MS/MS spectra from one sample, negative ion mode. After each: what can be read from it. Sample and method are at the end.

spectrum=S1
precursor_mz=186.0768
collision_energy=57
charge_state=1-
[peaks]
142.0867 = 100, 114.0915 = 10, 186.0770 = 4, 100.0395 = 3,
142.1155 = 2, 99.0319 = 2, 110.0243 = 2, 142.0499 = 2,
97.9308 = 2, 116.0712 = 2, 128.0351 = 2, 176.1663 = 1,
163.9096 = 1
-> Likely formula C8H13NO4 ([M-H]-, ion C8H12NO4-). Class: Carboxylic acids and derivatives. Confidence 0.93. Retention 29 s.
Chance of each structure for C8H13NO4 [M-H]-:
- 3-methyl-2-(2-oxopropanoylamino)butanoic acid, CC(=O)C(=O)NC(C(=O)O)C(C)C, p=0.13
- CCC(C)C(NC(=O)C=O)C(=O)O (in silico), p=0.06
- CC(C)CC(NC(=O)C=O)C(=O)O (in silico), p=0.04
- CC(C)C(=O)C(=O)NC(C)C(=O)O (in silico), p=0.03
- not listed, p=0.74

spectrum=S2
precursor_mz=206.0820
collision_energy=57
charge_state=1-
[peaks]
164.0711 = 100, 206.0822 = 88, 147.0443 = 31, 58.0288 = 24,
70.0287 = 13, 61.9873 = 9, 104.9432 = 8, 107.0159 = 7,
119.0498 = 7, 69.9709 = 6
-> Composition C11H12NO3-; not identified further. Class: Carboxylic acids and derivatives. Confidence 1.00. Retention 38 s.

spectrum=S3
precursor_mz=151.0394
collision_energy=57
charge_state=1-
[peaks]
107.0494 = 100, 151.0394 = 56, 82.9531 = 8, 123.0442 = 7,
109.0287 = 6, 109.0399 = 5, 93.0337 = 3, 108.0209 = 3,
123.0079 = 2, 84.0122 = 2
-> Likely formula C8H8O3 ([M-H]-, ion C8H7O3-). Confidence 0.97. Retention 27 s.
Chance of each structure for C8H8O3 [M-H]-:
- 4-hydroxyphenylacetic acid, O=C(O)Cc1ccc(O)cc1, p=0.19
- Mandelic acid, O=C(O)C(O)c1ccccc1, p=0.03
- not listed, p=0.78

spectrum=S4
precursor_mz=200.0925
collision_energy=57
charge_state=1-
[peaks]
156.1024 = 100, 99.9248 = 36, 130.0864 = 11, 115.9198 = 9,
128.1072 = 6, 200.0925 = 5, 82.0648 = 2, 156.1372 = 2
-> Likely formula C9H15NO4 ([M-H]-, ion C9H14NO4-). Confidence 0.99. Retention 34 s.

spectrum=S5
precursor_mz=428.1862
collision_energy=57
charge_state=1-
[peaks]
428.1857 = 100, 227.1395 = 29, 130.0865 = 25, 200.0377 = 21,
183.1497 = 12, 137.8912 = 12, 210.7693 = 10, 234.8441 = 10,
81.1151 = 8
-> Not annotated. Retention 32 s.

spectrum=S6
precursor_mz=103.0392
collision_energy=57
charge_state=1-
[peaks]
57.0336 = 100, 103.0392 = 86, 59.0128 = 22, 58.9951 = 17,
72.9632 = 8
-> Composition C4H7O3-; not identified further. Confidence 0.99. Retention 40 s.

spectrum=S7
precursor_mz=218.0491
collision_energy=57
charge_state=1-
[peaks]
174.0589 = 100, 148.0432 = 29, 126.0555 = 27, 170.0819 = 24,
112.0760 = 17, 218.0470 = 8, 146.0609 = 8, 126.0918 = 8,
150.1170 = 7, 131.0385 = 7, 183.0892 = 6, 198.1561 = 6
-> Likely formula C8H13NO4S ([M-H]-, ion C8H12NO4S-). Confidence 0.98. Retention 32 s.
Chance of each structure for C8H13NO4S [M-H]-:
- CSCCC(NC(=O)C(C)=O)C(=O)O (in silico), p=0.21
- not listed, p=0.79

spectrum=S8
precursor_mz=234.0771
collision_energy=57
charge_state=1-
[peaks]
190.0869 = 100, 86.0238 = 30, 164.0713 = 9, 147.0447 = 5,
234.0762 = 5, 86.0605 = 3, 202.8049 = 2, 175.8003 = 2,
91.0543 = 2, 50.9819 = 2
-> Likely formula C12H13NO4 ([M-H]-, ion C12H12NO4-). Confidence 0.99. Retention 29 s.
Chance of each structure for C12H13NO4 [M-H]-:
- 2-(2-oxopropanoylamino)-3-phenylpropanoic acid, CC(=O)C(=O)NC(Cc1ccccc1)C(=O)O, p=0.29
- 2-[[(2S)-oxirane-2-carbonyl]amino]-3-phenylpropanoic acid, O=C(O)C(Cc1ccccc1)NC(=O)C1CO1, p=0.05
- 2-(2-carboxyethylideneamino)-3-phenylpropanoic acid, O=C(O)CC=NC(Cc1ccccc1)C(=O)O, p=0.04
- not listed, p=0.62

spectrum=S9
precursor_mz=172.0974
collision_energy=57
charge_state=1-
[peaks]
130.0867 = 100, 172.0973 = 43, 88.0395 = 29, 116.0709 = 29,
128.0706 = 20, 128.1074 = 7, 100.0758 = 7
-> Likely formula C8H15NO3 ([M-H]-, ion C8H14NO3-). Confidence 0.99. Retention 34 s.
Chance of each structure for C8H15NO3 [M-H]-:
- N-acetyl-l-leucine, CC(=O)NC(CC(C)C)C(=O)O, p=0.44
- N-Acetyl-allo-isoleucine, CCC(C)C(NC(C)=O)C(=O)O, p=0.08
- not listed, p=0.48

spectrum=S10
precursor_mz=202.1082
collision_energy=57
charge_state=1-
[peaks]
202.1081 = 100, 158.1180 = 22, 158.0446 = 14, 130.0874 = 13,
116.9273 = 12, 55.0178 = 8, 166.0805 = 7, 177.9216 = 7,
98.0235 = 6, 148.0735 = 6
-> Likely formula C9H17NO4 ([M-H]-, ion C9H16NO4-). Class: Carboxylic acids and derivatives. Confidence 0.93. Retention 39 s.

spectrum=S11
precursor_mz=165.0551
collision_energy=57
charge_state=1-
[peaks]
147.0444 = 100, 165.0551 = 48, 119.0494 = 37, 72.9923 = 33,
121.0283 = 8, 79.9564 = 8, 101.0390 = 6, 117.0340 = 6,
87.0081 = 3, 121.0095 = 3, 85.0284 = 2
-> [M-H]- of 3-phenyllactic acid (C9H10O3); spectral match. O=C(O)C(O)Cc1ccccc1. Retention 37 s.

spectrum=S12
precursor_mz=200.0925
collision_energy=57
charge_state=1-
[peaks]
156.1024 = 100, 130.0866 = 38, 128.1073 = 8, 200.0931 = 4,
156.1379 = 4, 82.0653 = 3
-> Likely formula C9H15NO4 ([M-H]-, ion C9H14NO4-). Confidence 0.99. Retention 26 s.
Chance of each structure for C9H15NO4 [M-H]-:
- 4-methyl-2-(2-oxopropanoylamino)pentanoic acid, CC(=O)C(=O)NC(CC(C)C)C(=O)O, p=0.10
- not listed, p=0.90

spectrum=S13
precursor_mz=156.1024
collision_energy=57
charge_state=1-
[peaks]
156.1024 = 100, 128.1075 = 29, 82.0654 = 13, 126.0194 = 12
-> Composition C8H14NO2-; not identified further. Confidence 0.98. Retention 33 s.

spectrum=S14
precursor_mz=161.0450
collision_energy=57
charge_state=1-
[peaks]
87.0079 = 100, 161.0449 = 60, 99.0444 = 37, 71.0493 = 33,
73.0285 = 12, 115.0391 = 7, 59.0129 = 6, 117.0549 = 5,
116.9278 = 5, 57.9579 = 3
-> Composition C6H9O5-; not identified further. Confidence 1.00. Retention 40 s.

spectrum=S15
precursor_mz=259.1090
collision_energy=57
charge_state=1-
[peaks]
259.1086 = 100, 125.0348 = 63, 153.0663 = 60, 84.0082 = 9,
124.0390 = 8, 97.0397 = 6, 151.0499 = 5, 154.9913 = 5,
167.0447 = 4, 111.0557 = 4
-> [M-H]-, C14H16N2O3, O=C1C(Cc2ccc(O)cc2)N=C(O)C2CCCN12, cyclo(tyrosyl-prolyl) [level 2]. Retention 40 s.

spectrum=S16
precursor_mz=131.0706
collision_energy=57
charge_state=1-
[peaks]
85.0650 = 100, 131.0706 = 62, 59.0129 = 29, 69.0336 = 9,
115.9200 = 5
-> Composition C6H11O3-; not identified further. Confidence 1.00. Retention 30 s.

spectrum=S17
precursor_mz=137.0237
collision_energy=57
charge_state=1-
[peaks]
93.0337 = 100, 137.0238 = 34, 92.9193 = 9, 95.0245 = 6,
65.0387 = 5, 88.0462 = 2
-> Likely formula C7H6O3 ([M-H]-, ion C7H5O3-). Confidence 0.99. Retention 27 s.
Chance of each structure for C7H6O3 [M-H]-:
- Salicylic acid, O=C(O)c1ccccc1O, p=0.49
- 4-Hydroxybenzoic acid, O=C(O)c1ccc(O)cc1, p=0.18
- not listed, p=0.33

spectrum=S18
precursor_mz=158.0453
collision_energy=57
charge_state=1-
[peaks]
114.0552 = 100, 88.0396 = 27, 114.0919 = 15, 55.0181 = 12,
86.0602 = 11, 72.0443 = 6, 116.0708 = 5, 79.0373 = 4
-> Ion formula probably C6H8NO4-. Confidence 0.83. Retention 37 s.

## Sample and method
Mass spectrometer: Thermo Q Exactive HF hybrid Orbitrap
Preparation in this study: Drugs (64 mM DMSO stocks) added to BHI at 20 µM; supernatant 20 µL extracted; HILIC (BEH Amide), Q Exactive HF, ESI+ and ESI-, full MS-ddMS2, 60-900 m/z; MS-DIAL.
Dose: 20 µM
Medium: Brain Heart Infusion
Treatment: Chlorpromazinehydrochloride
Run type: medium control
Material: bacterial growth medium
Dataset: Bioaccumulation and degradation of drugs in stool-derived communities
